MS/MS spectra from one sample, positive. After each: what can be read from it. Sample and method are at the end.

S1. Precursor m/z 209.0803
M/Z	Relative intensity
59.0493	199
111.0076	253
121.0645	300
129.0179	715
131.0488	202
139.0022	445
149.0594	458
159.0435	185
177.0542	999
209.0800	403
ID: Composition C11H13O4+; not identified further. Retention time: 114 s.
Annotated peaks: 59.0493 = C3H7O+ loss of C8H6O3; 111.0076 = C5H3O3+ loss of C6H10O; 121.0645 = C8H9O+ loss of C3H4O3; 129.0179 = C5H5O4+ loss of C6H8; 131.0488 = C9H7O+ loss of C2H6O3; 149.0594 = C9H9O2+ loss of C2H4O2; 159.0435 = C10H7O2+ loss of CH6O2; 177.0542 = C10H9O3+ loss of CH4O; 209.0800 = C11H13O4+ precursor

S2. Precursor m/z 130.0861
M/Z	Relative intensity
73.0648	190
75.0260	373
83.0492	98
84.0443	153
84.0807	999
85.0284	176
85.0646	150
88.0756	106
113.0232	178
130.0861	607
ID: C6H12NO2+; most likely C6H11NO2 as [M+H]+. No structure assigned. Retention time: 121 s.
Annotated peaks: 73.0648 = C4H9O+ loss of C2H3NO; 83.0492 = C5H7O+ loss of CH5NO; 84.0443 = C4H6NO+ loss of C2H6O; 84.0807 = C5H10N+ loss of CH2O2; 85.0284 = C4H5O2+ loss of C2H7N; 85.0646 = C5H9O+ loss of CH3NO; 88.0756 = C4H10NO+ loss of C2H2O; 130.0861 = C6H12NO2+ precursor

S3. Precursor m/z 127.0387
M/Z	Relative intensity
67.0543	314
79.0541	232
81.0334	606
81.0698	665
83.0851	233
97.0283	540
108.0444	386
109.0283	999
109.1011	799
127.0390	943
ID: Composition C6H7O3+; not identified further. Retention time: 107 s.
Annotated peaks: 81.0334 = C5H5O+ loss of CH2O2; 97.0283 = C5H5O2+ loss of CH2O; 109.0283 = C6H5O2+ loss of H2O; 127.0390 = C6H7O3+ precursor

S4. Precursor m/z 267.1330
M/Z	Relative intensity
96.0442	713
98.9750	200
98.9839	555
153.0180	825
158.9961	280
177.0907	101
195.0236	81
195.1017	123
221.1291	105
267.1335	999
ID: No confident match or formula. Retention time: 117 s.

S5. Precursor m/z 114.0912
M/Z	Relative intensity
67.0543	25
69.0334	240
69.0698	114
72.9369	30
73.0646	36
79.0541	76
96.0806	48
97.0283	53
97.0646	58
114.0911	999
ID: Composition C6H12NO+; not identified further. Retention time: 105 s.
Annotated peaks: 67.0543 = C5H7+ loss of CH5NO; 69.0334 = C4H5O+ loss of C2H7N; 69.0698 = C5H9+ loss of CH3NO; 73.0646 = C4H9O+ loss of C2H3N; 79.0541 = C6H7+ loss of H2O + NH3; 96.0806 = C6H10N+ loss of H2O; 97.0646 = C6H9O+ loss of NH3; 114.0911 = C6H12NO+ precursor

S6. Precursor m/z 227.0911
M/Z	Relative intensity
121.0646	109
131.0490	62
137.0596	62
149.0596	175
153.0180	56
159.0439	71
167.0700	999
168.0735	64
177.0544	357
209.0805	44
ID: C11H15O5+; most likely C11H14O5 as [M+H]+. No structure assigned. Retention time: 110 s.
Annotated peaks: 121.0646 = C8H9O+ loss of C3H6O4; 131.0490 = C9H7O+ loss of C2H8O4; 137.0596 = C8H9O2+ loss of C3H6O3; 149.0596 = C9H9O2+ loss of C2H6O3; 153.0180 = C7H5O4+ loss of C4H10O; 159.0439 = C10H7O2+ loss of CH8O3; 167.0700 = C9H11O3+ loss of C2H4O2; 177.0544 = C10H9O3+ loss of CH6O2; 209.0805 = C11H13O4+ loss of H2O

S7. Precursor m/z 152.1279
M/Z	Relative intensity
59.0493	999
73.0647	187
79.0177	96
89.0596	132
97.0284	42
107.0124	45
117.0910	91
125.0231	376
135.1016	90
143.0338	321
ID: C6H18NO3+; most likely C6H14O3 as [M+NH4]+. No structure assigned. Class: Organooxygen compounds. Retention time: 118 s.
Annotated peaks: 59.0493 = C3H7O+ loss of C3H11NO2; 73.0647 = C4H9O+ loss of C2H9NO2; 89.0596 = C4H9O2+ loss of C2H9NO; 117.0910 = C6H13O2+ loss of H2O + NH3; 135.1016 = C6H15O3+ loss of NH3

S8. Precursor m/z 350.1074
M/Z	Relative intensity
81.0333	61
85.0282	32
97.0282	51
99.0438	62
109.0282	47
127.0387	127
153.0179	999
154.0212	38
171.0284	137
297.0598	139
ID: Composition C13H20NO10+; not identified further. Retention time: 117 s.
Annotated peaks: 81.0333 = C5H5O+; 97.0282 = C5H5O2+; 99.0438 = C5H7O2+; 109.0282 = C6H5O2+; 127.0387 = C6H7O3+; 153.0179 = C7H5O4+ loss of C6H15NO6; 171.0284 = C7H7O5+ loss of C6H13NO5; 297.0598 = C13H13O8+ loss of 2 H2O + NH3

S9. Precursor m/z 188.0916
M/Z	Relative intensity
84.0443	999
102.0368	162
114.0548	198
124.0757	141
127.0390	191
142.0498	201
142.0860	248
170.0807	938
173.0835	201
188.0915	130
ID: C8H14NO4+; most likely C8H13NO4 as [M+H]+. No structure assigned. Class: Carboxylic acids and derivatives. Retention time: 119 s.
Annotated peaks: 84.0443 = C4H6NO+ loss of C4H8O3; 114.0548 = C5H8NO2+ loss of C3H6O2; 124.0757 = C7H10NO+ loss of CH2O2 + H2O; 127.0390 = C6H7O3+ loss of C2H7NO; 142.0498 = C6H8NO3+ loss of C2H6O; 142.0860 = C7H12NO2+ loss of CH2O2; 170.0807 = C8H12NO3+ loss of H2O; 188.0915 = C8H14NO4+ precursor

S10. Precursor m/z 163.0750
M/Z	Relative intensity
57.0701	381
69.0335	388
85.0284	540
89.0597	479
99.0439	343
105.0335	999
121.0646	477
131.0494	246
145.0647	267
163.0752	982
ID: Composition C10H11O2+; not identified further. Retention time: 106 s.
Annotated peaks: 69.0335 = C4H5O+ loss of C6H6O; 85.0284 = C4H5O2+ loss of C6H6; 99.0439 = C5H7O2+ loss of C5H4; 105.0335 = C7H5O+ loss of C3H6O; 121.0646 = C8H9O+ loss of C2H2O; 131.0494 = C9H7O+ loss of CH4O; 145.0647 = C10H9O+ loss of H2O; 163.0752 = C10H11O2+ precursor

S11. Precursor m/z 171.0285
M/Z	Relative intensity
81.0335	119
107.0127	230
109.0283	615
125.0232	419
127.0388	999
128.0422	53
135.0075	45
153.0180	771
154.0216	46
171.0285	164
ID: [M+H]+ of Gallic acid (C7H6O5); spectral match. OC(=O)c1cc(O)c(O)c(O)c1. Retention time: 110 s.
Annotated peaks: 81.0335 = C5H5O+ loss of C2H2O4; 109.0283 = C6H5O2+ loss of CH2O3; 125.0232 = C6H5O3+ loss of CH2O2; 127.0388 = C6H7O3+ loss of CO2; 153.0180 = C7H5O4+ loss of H2O; 171.0285 = C7H7O5+ precursor

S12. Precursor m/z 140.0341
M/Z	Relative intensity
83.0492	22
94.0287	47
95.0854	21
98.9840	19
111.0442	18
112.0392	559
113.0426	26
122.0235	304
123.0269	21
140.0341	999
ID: C6H6NO3+; most likely C6H5NO3 as [M+H]+. No structure assigned. Retention time: 111 s.
Annotated peaks: 94.0287 = C5H4NO+ loss of CH2O2; 112.0392 = C5H6NO2+ loss of CO; 122.0235 = C6H4NO2+ loss of H2O; 140.0341 = C6H6NO3+ precursor
Candidates for C6H5NO3 [M+H]+, with the chance of each: 5-Hydroxypicolinic acid, O=C(O)c1ccc(O)cn1 16%; 2-oxo-3H-pyridine-6-carboxylic acid, O=C1CC=CC(C(=O)O)=N1 3%; not listed 81%

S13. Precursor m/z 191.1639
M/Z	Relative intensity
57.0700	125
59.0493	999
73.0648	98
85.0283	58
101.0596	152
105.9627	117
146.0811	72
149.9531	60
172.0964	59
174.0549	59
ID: C10H23O3+; most likely C10H22O3 as [M+H]+. No structure assigned. Class: Organooxygen compounds. Retention time: 112 s.
Annotated peaks: 57.0700 = C4H9+ loss of C6H14O3; 59.0493 = C3H7O+ loss of C7H16O2; 73.0648 = C4H9O+ loss of C6H14O2; 101.0596 = C5H9O2+ loss of C5H14O
Candidates for C10H22O3 [M+H]+, with the chance of each: 1-(1-butoxypropan-2-yloxy)propan-2-ol, CCCCOCC(C)OCC(C)O 7%; 3-(3-butoxypropoxy)propan-1-ol, CCCCOCCCOCCCO (in silico) 7%; not listed 86%

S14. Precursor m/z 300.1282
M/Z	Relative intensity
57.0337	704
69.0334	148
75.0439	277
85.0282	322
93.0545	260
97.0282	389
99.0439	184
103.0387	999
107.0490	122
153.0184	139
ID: C10H22NO9+; most likely C10H18O9 as [M+NH4]+. No structure assigned. Retention time: 103 s.
Annotated peaks: 57.0337 = C3H5O+; 69.0334 = C4H5O+; 75.0439 = C3H7O2+; 85.0282 = C4H5O2+; 93.0545 = C3H9O3+; 97.0282 = C5H5O2+; 99.0439 = C5H7O2+; 103.0387 = C4H7O3+ loss of C6H15NO6; 107.0490 = C7H7O+ loss of C3H15NO8; 153.0184 = C7H5O4+ loss of C3H17NO5

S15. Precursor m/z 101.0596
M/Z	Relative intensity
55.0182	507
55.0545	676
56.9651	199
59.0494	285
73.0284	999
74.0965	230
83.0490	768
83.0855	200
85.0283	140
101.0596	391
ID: Composition C5H9O2+; not identified further. Retention time: 110 s.
Annotated peaks: 55.0182 = C3H3O+ loss of C2H6O; 55.0545 = C4H7+ loss of CH2O2; 59.0494 = C3H7O+ loss of C2H2O; 73.0284 = C3H5O2+ loss of C2H4; 83.0490 = C5H7O+ loss of H2O; 85.0283 = C4H5O2+ loss of CH4; 101.0596 = C5H9O2+ precursor

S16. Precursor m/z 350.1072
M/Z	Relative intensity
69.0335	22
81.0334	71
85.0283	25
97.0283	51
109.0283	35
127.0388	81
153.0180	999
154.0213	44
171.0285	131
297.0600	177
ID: C13H20NO10+; most likely C13H16O10 as [M+NH4]+. No structure assigned. Class: Benzene and substituted derivatives. Retention time: 107 s.
Annotated peaks: 81.0334 = C5H5O+; 97.0283 = C5H5O2+; 127.0388 = C6H7O3+; 153.0180 = C7H5O4+ loss of C6H15NO6; 171.0285 = C7H7O5+ loss of C6H13NO5; 297.0600 = C13H13O8+ loss of 2 H2O + NH3
Candidates for C13H16O10 [M+NH4]+, with the chance of each: 6-O-galloyl-glucose, O=C(OCC1OC(O)C(O)C(O)C1O)c1cc(O)c(O)c(O)c1 17%; 6-O-Galloylglucose, O=CC(O)C(O)C(O)C(O)COC(=O)c1cc(O)c(O)c(O)c1 4%; not listed 79%

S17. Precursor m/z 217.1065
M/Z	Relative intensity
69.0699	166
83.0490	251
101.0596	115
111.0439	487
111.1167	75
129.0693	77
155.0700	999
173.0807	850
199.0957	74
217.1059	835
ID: Composition C10H17O5+; not identified further. Retention time: 114 s.
Annotated peaks: 69.0699 = C5H9+ loss of C5H8O5; 83.0490 = C5H7O+ loss of C5H10O4; 101.0596 = C5H9O2+ loss of C5H8O3; 111.0439 = C6H7O2+ loss of C4H10O3; 111.1167 = C8H15+ loss of C2H2O5; 155.0700 = C8H11O3+ loss of C2H6O2; 173.0807 = C8H13O4+ loss of C2H4O; 199.0957 = C10H15O4+ loss of H2O; 217.1059 = C10H17O5+ precursor

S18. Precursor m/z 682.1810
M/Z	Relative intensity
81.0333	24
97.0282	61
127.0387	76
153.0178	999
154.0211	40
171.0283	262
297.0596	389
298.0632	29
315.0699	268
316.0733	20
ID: C26H36NO20+; most likely C13H16O10 as [2M+NH4]+. No structure assigned. Another ion of the same compound would help confirm this. Retention time: 108 s.
Annotated peaks: 97.0282 = C5H5O2+; 127.0387 = C6H7O3+; 153.0178 = C7H5O4+; 171.0283 = C7H7O5+; 297.0596 = C13H13O8+; 315.0699 = C13H15O9+

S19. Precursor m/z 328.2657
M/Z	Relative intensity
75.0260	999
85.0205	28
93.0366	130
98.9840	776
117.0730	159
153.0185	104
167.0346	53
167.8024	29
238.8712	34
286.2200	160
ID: Not annotated. Retention time: 121 s.

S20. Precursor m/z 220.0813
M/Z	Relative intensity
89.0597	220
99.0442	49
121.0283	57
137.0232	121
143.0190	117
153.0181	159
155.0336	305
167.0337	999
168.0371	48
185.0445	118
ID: C8H14NO6+; most likely C8H10O6 as [M+NH4]+. No structure assigned. Retention time: 111 s.
Annotated peaks: 89.0597 = C4H9O2+ loss of C4H5NO4; 99.0442 = C5H7O2+ loss of C3H7NO4; 121.0283 = C7H5O2+ loss of CH9NO4; 137.0232 = C7H5O3+ loss of CH9NO3; 153.0181 = C7H5O4+ loss of CH9NO2; 155.0336 = C7H7O4+ loss of CH7NO2; 167.0337 = C8H7O4+ loss of 2 H2O + NH3; 185.0445 = C8H9O5+ loss of H2O + NH3
Candidates for C8H10O6 [M+NH4]+, with the chance of each: 5-(1,2,3-trihydroxypropyl)furan-2-carboxylic acid, O=C(O)c1ccc(C(O)C(O)CO)o1 48%; 6-(1,2-dihydroxyethyl)oxepane-3,4,5-trione, O=C1COCC(C(O)CO)C(=O)C1=O 10%; O=C1C=C2C(O)C(CO)OC(O)C2O1 6%; not listed 36%

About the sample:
Organisms in the study include: Aspergillaceae sp., Meruliaceae sp.
Instrument: Q Exactive Plus
Extract: 50/50 methanol/water
Material: unwetted wood shavings
Study: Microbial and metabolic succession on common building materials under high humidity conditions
